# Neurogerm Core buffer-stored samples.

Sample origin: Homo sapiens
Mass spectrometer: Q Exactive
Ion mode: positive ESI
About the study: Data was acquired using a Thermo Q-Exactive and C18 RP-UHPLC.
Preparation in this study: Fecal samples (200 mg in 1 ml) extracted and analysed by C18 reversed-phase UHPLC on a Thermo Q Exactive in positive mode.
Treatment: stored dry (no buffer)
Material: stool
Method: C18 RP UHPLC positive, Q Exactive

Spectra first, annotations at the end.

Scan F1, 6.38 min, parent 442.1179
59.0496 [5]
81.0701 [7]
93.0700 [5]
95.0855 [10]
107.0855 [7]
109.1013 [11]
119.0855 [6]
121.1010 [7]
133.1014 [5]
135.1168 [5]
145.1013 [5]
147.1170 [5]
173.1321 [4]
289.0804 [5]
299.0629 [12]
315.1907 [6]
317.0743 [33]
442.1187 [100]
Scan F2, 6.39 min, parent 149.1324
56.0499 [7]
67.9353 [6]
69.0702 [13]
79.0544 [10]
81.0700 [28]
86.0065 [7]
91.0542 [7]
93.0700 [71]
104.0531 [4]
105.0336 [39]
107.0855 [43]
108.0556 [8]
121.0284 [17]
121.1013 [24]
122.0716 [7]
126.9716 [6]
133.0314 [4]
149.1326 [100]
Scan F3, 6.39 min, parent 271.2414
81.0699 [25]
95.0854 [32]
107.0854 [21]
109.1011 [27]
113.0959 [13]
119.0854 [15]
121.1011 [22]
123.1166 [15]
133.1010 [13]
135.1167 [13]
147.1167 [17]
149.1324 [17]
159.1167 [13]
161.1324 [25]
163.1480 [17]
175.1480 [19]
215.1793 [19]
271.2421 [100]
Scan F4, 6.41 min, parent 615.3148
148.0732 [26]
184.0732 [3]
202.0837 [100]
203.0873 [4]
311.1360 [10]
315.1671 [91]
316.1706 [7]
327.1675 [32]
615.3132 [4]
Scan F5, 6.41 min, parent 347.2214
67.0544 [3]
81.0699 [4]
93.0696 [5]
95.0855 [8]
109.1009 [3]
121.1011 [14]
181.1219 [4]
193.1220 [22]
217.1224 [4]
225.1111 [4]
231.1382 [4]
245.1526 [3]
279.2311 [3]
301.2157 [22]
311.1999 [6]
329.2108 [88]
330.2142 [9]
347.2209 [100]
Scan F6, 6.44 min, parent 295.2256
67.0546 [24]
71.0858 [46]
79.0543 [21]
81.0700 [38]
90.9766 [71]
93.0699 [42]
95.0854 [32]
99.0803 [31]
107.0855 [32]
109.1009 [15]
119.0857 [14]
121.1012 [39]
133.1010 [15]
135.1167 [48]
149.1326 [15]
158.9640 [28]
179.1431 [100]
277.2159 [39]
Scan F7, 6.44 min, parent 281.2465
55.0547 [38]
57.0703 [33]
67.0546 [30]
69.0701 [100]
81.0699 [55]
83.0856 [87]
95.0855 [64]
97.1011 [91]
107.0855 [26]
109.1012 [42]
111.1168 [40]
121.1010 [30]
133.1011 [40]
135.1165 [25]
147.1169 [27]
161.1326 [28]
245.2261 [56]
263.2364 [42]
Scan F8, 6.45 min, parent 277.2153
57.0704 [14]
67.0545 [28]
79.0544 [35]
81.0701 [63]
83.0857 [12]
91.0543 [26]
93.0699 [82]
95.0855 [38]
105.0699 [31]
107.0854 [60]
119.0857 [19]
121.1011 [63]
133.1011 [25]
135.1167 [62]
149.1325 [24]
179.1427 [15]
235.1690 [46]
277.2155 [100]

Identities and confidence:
F1 (442.1179): Dolutegravir, CC1CCOC2Cn3cc(C(=O)NCc4ccc(F)cc4F)c(=O)c(O)c3C(=O)N12 or a close isomer (C20H19F2N3O5, [M+Na]+). (p = 0.95).
Peak formulas, by exact mass: 59.0496 = C3H7O+; 81.0701 = C6H9+; 95.0855 = C7H11+; 107.0855 = C8H11+; 109.1013 = C8H13+; 119.0855 = C9H11+; 121.1010 = C9H13+; 135.1168 = C10H15+; 173.1321 = C13H17+; 442.1187 = C20H19F2N3NaO5+ precursor
Candidates for C20H19F2N3O5 [M+Na]+, with the chance of each: Dolutegravir, CC1CCOC2Cn3cc(C(=O)NCc4ccc(F)cc4F)c(=O)c(O)c3C(=O)N12, p=0.34; CC1CCOC2Cn3cc(C(=O)NCc4c(F)cccc4F)c(=O)c(O)c3C(=O)N12, p=0.05; CC(CCO)n1ccn2cc(C(=O)NCc3ccc(F)cc3F)c(=O)c(O)c2c1=O, p=0.04; none of these, p=0.57
F2 (149.1324): Ion formula C11H17+; adduct and structure open. (p = 1.00).
Peak formulas, by exact mass: 69.0702 = C5H9+; 79.0544 = C6H7+; 81.0700 = C6H9+; 91.0542 = C7H7+; 93.0700 = C7H9+; 107.0855 = C8H11+; 121.1013 = C9H13+; 149.1326 = C11H17+ precursor
F3 (271.2414): Ion formula C20H31+; adduct and structure open.
Peak formulas, by exact mass: 81.0699 = C6H9+; 95.0854 = C7H11+; 107.0854 = C8H11+; 109.1011 = C8H13+; 119.0854 = C9H11+; 121.1011 = C9H13+; 123.1166 = C9H15+; 133.1010 = C10H13+; 135.1167 = C10H15+; 147.1167 = C11H15+; 149.1324 = C11H17+; 159.1167 = C12H15+; 161.1324 = C12H17+; 163.1480 = C12H19+; 175.1480 = C13H19+; 215.1793 = C16H23+; 271.2421 = C20H31+ precursor
F4 (615.3148): Ion C33H44N4NaO6+, likely [M+Na]+ of C33H44N4O6; structure open. Class: Tetrapyrroles and derivatives. (p = 0.97).
Peak formulas, by exact mass: 148.0732 = C7H11NNaO+; 202.0837 = C10H13NNaO2+; 615.3132 = C33H44N4NaO6+ precursor
Candidates for C33H44N4O6 [M+Na]+, with the chance of each: C=CC1=C(C)C(Cc2[nH]c(CC3=C(CCC(=O)O)C(C)C(=CC4NC(=O)C(C)C4CC)N3)c(CCC(=O)O)c2C)NC1=O, p=0.14; none of these, p=0.86
F5 (347.2214): Ion C21H31O4+, likely [M+H]+ of C21H30O4; structure open.
Peak formulas, by exact mass: 81.0699 = C6H9+; 93.0696 = C7H9+; 95.0855 = C7H11+; 121.1011 = C9H13+; 181.1219 = C11H17O2+; 193.1220 = C12H17O2+; 217.1224 = C14H17O2+; 225.1111 = C12H17O4+; 231.1382 = C15H19O2+; 301.2157 = C20H29O2+; 311.1999 = C21H27O2+; 329.2108 = C21H29O3+; 347.2209 = C21H31O4+ precursor
Candidates for C21H30O4 [M+H]+, with the chance of each: CCCCCc1cc(O)c2c(c1)OC(C)(C)C1CCC(C(=O)O)CC21 (in silico), p=0.12; CCCCCc1cc(O)c(C2C=C(C(=O)O)CCC2C(C)C)c(O)c1 (in silico), p=0.03; none of these, p=0.85
F6 (295.2256): Ion C18H31O3+, likely [M+H]+ of C18H30O3; structure open. (p = 0.82).
Peak formulas, by exact mass: 67.0546 = C5H7+; 71.0858 = C5H11+; 79.0543 = C6H7+; 81.0700 = C6H9+; 93.0699 = C7H9+; 95.0854 = C7H11+; 99.0803 = C6H11O+; 107.0855 = C8H11+; 109.1009 = C8H13+; 119.0857 = C9H11+; 121.1012 = C9H13+; 133.1010 = C10H13+; 135.1167 = C10H15+; 149.1326 = C11H17+; 179.1431 = C12H19O+; 277.2159 = C18H29O2+
F7 (281.2465): Ion formula C18H33O2+; adduct and structure open. (p = 1.00).
Peak formulas, by exact mass: 55.0547 = C4H7+; 57.0703 = C4H9+; 67.0546 = C5H7+; 69.0701 = C5H9+; 81.0699 = C6H9+; 83.0856 = C6H11+; 95.0855 = C7H11+; 97.1011 = C7H13+; 107.0855 = C8H11+; 109.1012 = C8H13+; 111.1168 = C8H15+; 121.1010 = C9H13+; 133.1011 = C10H13+; 135.1165 = C10H15+; 147.1169 = C11H15+; 245.2261 = C18H29+; 263.2364 = C18H31O+
F8 (277.2153): Ion formula C18H29O2+; adduct and structure open.
Peak formulas, by exact mass: 57.0704 = C4H9+; 67.0545 = C5H7+; 79.0544 = C6H7+; 81.0701 = C6H9+; 83.0857 = C6H11+; 91.0543 = C7H7+; 93.0699 = C7H9+; 95.0855 = C7H11+; 105.0699 = C8H9+; 107.0854 = C8H11+; 119.0857 = C9H11+; 121.1011 = C9H13+; 133.1011 = C10H13+; 135.1167 = C10H15+; 149.1325 = C11H17+; 179.1427 = C12H19O+; 235.1690 = C15H23O2+; 277.2155 = C18H29O2+ precursor
